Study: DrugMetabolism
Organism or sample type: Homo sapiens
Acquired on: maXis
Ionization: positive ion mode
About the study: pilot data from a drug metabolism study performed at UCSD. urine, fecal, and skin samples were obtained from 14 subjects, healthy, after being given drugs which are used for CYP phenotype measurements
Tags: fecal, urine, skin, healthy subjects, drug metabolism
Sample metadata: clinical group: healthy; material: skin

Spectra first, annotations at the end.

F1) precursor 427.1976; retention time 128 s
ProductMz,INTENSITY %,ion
137.086,3,
149.090,4,
151.041,3,
165.085,3,
167.104,3,
187.109,6,
193.084,4,
202.128,3,
211.112,3,
223.098,4,C12H15O4+
225.074,25,C11H13O5+
225.108,3,
229.122,3,
235.135,6,
247.132,13,C15H19O3+
248.136,6,
265.100,3,
265.142,100,C15H21O4+
266.146,7,
267.117,4,
292.115,3,
365.109,3,
F2) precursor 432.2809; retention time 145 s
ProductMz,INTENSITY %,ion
87.038,1,
89.054,22,
131.068,1,
133.082,40,
134.087,3,
175.094,1,
177.109,14,
178.118,2,
221.138,7,C10H21O5+
239.149,2,
265.163,2,
283.175,3,
309.191,3,
327.194,2,
371.228,5,C16H35O9+
372.227,1,
415.196,2,
415.254,100,C18H39O10+
416.255,18,
416.303,1,
417.258,4,
432.280,34,precursor
F3) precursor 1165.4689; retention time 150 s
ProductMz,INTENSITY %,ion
233.117,2,
237.108,2,
249.111,100,C14H17O4+
250.115,17,
251.125,7,C14H19O4+
252.131,1,
267.121,95,C14H19O5+
268.125,12,
269.127,3,
411.166,2,
421.187,5,
422.190,2,
429.174,2,
F4) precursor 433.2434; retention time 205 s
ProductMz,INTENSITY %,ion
125.092,8,
135.076,2,
143.101,2,
171.098,9,
189.110,18,C9H17O4+
190.110,2,
213.108,1,
227.126,54,C12H19O4+
228.129,8,
233.079,1,
245.138,100,C12H21O5+
246.142,10,
261.111,2,
371.175,1,
373.196,2,
397.222,19,C21H33O7+
398.225,6,
415.232,50,C21H35O8+
416.237,10,
417.242,4,
431.202,1,
431.236,3,
F5) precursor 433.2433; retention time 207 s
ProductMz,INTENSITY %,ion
97.096,2,
125.091,11,
126.096,3,
153.087,2,
171.101,10,C9H15O3+
175.111,2,
189.109,27,C9H17O4+
190.113,2,
227.126,100,C12H19O4+
228.128,13,
235.133,5,C14H19O3+
245.137,60,C12H21O5+
246.141,9,
295.155,2,
377.155,3,
397.222,33,C21H33O7+
398.225,5,
415.232,95,C21H35O8+
416.236,16,
417.239,2,
431.215,2,
431.234,2,
F6) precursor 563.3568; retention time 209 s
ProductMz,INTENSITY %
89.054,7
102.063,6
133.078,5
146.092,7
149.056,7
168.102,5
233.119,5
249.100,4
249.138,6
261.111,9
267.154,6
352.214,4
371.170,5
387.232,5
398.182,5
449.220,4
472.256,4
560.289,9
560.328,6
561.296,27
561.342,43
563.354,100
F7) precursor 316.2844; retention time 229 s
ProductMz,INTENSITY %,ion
85.060,6,
141.125,7,C9H17O+
149.054,30,
165.161,6,C12H21+
167.139,5,
176.072,7,
189.116,9,
197.186,12,
210.065,5,
250.257,9,
252.115,5,
261.221,9,
262.241,5,
269.208,10,
279.222,7,
279.285,5,
280.264,100,C18H34NO+
281.263,21,
297.204,7,
298.274,14,C18H36NO2+
298.307,5,
305.669,5,
F8) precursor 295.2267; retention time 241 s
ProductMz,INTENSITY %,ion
79.047,8,
99.078,12,
109.098,9,
125.090,17,
127.111,13,C8H15O+
133.096,10,
147.115,19,C11H15+
149.130,19,C11H17+
151.108,9,
161.131,9,C12H17+
179.139,11,
189.109,19,
193.160,11,
195.134,11,
241.193,11,C18H25+
249.219,21,C17H29O+
259.208,18,
277.179,10,
277.217,98,C18H29O2+
278.221,18,
279.231,33,
295.227,100,precursor
F9) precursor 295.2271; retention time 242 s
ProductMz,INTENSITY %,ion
83.078,9,
125.093,8,
127.107,18,
135.114,9,
147.112,8,
149.091,6,
149.126,10,
151.110,12,C10H15O+
161.128,10,
165.126,7,C11H17O+
179.141,19,C12H19O+
189.113,10,
195.138,13,C12H19O2+
231.209,9,C17H27+
249.222,9,C17H29O+
259.206,13,C18H27O+
261.228,9,
277.214,76,C18H29O2+
278.222,21,
279.230,39,
293.210,6,
295.226,100,precursor
F10) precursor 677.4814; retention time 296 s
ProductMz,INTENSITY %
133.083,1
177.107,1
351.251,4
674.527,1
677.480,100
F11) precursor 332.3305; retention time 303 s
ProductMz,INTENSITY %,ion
89.053,4,
91.052,1,C7H7+
92.047,1,C6H6N+
97.097,1,
98.094,1,
133.080,1,
151.094,7,
152.087,1,
154.161,1,
183.203,1,
210.217,1,
229.196,1,
238.223,1,
240.233,1,
240.268,15,C16H34N+
241.275,3,
256.233,1,
276.275,1,
277.286,1,C20H37+
294.103,1,
330.323,1,
332.331,100,precursor
F12) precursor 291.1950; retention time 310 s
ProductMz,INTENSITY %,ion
133.061,5,
161.057,100,
162.060,11,
179.068,71,C10H11O3+
180.072,8,
F13) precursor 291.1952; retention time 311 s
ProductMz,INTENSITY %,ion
133.061,6,
161.057,100,
162.060,11,
179.068,81,C10H11O3+
180.071,9,
F14) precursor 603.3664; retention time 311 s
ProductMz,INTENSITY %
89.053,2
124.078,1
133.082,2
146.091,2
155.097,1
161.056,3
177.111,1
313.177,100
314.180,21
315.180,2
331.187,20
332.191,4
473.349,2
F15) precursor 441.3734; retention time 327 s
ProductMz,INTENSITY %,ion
95.080,11,
109.097,18,
133.095,13,
135.112,12,
137.128,15,
161.130,12,
175.147,18,C13H19+
177.164,12,C13H21+
189.160,11,
191.180,18,C14H23+
205.194,13,C15H25+
217.156,14,C15H21O+
219.171,21,C15H23O+
231.209,17,C17H27+
235.167,21,C15H23O2+
405.352,58,C30H45+
406.353,25,
423.364,97,C30H47O+
424.364,23,
425.363,15,
439.357,13,
441.371,100,precursor
F16) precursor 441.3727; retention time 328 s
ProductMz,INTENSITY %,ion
123.113,18,
133.084,12,
135.114,23,
177.109,12,
179.142,14,C12H19O+
187.147,15,C14H19+
189.163,13,C14H21+
191.178,23,C14H23+
193.155,12,
201.162,17,C15H21+
219.174,15,C15H23O+
231.209,12,C17H27+
233.186,17,
235.169,32,C15H23O2+
281.229,14,
405.353,53,C30H45+
406.353,15,
423.362,100,C30H47O+
424.366,21,
425.339,13,C29H45O2+
425.369,12,
441.373,80,precursor
F17) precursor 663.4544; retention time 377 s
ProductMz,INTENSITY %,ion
99.075,8,
101.091,6,
108.081,7,
115.070,7,
117.087,29,
137.103,12,
166.122,8,
175.130,20,
195.146,5,
204.151,5,
233.174,12,
291.218,6,
383.141,10,C22H24O4P+
439.201,10,C26H32O4P+
495.267,32,C30H40O4P+
496.269,13,
551.328,34,C34H48O4P+
552.333,12,
607.391,52,C38H56O4P+
608.392,21,
609.398,6,
663.454,100,precursor
F18) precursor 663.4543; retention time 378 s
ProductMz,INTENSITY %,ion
87.038,6,
108.081,11,
115.072,3,
117.086,15,
137.103,8,
166.125,5,
175.130,15,
233.176,10,
327.080,4,
383.141,5,C22H24O4P+
439.204,14,C26H32O4P+
440.207,5,
495.265,41,C30H40O4P+
496.270,15,
551.328,42,C34H48O4P+
552.333,16,
553.340,4,C34H50O4P+
607.393,58,C38H56O4P+
608.395,27,
609.395,6,
661.454,4,
663.453,100,precursor
F19) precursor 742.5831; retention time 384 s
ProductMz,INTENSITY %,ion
239.092,13,C12H15O5+
262.252,65,C18H32N+
299.061,47,
300.060,10,
301.063,10,
355.068,11,
359.027,8,
429.090,21,
430.088,9,
433.298,20,
503.108,26,
504.107,13,
505.105,8,
532.508,11,C35H66NO2+
544.507,42,C36H66NO2+
545.512,16,
562.519,77,C36H68NO3+
563.523,33,
564.532,13,C36H70NO3+
724.574,100,C42H78NO8+
725.577,50,
726.577,14,
F20) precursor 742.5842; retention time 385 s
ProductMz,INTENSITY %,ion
233.225,6,C17H29+
250.251,7,C17H32N+
262.252,79,C18H32N+
263.255,13,
280.263,10,C18H34NO+
299.062,13,
300.289,6,C18H38NO2+
429.091,6,
433.298,15,
532.509,11,C35H66NO2+
533.510,5,
544.510,43,C36H66NO2+
545.510,21,
546.526,8,C36H68NO2+
562.521,95,C36H68NO3+
563.521,30,
564.526,9,
580.537,5,C40H70NO+
724.572,100,C42H78NO8+
725.576,58,
726.583,14,
742.590,6,

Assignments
F1 (427.1976): C21H31O9+; most likely C21H30O9 as [M+H]+. No structure assigned.
F2 (432.2809): Composition C18H42NO10+; not identified further. This ion alone may not settle the call. (p = 0.92)
F3 (1165.4689): Composition C56H77O26+; not identified further. Class: Lignan glycosides.
Structure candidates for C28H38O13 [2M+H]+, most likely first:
  30% Lyoniresinol 9'-glucoside, COc1cc(C2c3c(cc(OC)c(O)c3OC)CC(CO)C2COC2OC(CO)C(O)C(O)C2O)cc(OC)c1O
  12% Lyoniresinol 9-glucoside, COc1cc(C2c3c(cc(OC)c(O)c3OC)CC(COC3OC(CO)C(O)C(O)C3O)C2CO)cc(OC)c1O
  3% COc1cc(C2c3c(cc(OC)c(OC)c3O)CC(COC3OC(CO)C(O)C(O)C3O)C2CO)cc(O)c1OC
  55% something else
F4 (433.2434): Ion formula probably C21H37O9+.
F5 (433.2433): Ion formula probably C21H37O9+.
F6 (563.3568): Not annotated.
F7 (316.2844): Composition C18H38NO3+; not identified further.
Structure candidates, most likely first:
  30% FA 18:1+1O, CCCCCCCCC1OC1CCCCCCCC(=O)O as [M+NH4]+
  8% Prosopine, CC(O)CCCCCCCCCCC1CCC(O)C(CO)N1 as [M+H]+
  62% something else
F8 (295.2267): Composition C18H31O3+; not identified further. (p = 1.00)
F9 (295.2271): Composition C18H31O3+; not identified further. (p = 0.99)
F10 (677.4814): C34H70NaO11+; most likely C34H70O11 as [M+Na]+. No structure assigned. Class: Organooxygen compounds. This ion alone may not settle the call.
F11 (332.3305): [M]+ of C23H42N: Benzyl-dimethyl-tetradecylammonium, CCCCCCCCCCCCCC[N+](C)(C)Cc1ccccc1, or an isomer much like it. Class: Benzene and substituted derivatives. (p = 0.91).
Structure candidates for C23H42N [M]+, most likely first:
  91% Benzyl-dimethyl-tetradecylammonium, CCCCCCCCCCCCCC[N+](C)(C)Cc1ccccc1
  9% something else
F12 (291.1950): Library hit: Octinoxate; C18H26O3; [M+H]+; CCCCC(CC)COC(=O)C=Cc1ccc(OC)cc1.
F13 (291.1952): [M+H]+ of Octinoxate (C18H26O3); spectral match. CCCCC(CC)COC(=O)C=Cc1ccc(OC)cc1
F14 (603.3664): Composition C36H52NaO6+; not identified further. (p = 0.99)
F15 (441.3734): Composition C30H49O2+; not identified further. (p = 1.00)
F16 (441.3727): C30H49O2+; most likely C30H48O2 as [M+H]+. No structure assigned. (p = 0.94)
F17 (663.4544): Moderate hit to Tris(2,4-di-tert-butylphenyl)phosphate, CC(C)(C)c1ccc(OP(=O)(Oc2ccc(C(C)(C)C)cc2C(C)(C)C)Oc2ccc(C(C)(C)C)cc2C(C)(C)C)c(C(C)(C)C)c1; C42H63O4P as [M+H]+. The formula is firmer than the structure. Belongs to Organic acids and derivatives > Organic phosphoric acids and derivatives.
F18 (663.4543): Level 3: C42H63O4P | [M+H]+ | Tris(2,4-di-tert-butylphenyl)phosphate or isomer | CC(C)(C)c1ccc(OP(=O)(Oc2ccc(C(C)(C)C)cc2C(C)(C)C)Oc2ccc(C(C)(C)C)cc2C(C)(C)C)c(C(C)(C)C)c1. Belongs to Organic acids and derivatives / Organic phosphoric acids and derivatives.
F19 (742.5831): C42H80NO9+; most likely C42H79NO9 as [M+H]+. No structure assigned. Class: Sphingolipids. (p = 0.98)
F20 (742.5842): C42H80NO9+; most likely C42H79NO9 as [M+H]+. No structure assigned. Class: Sphingolipids. (p = 0.97)
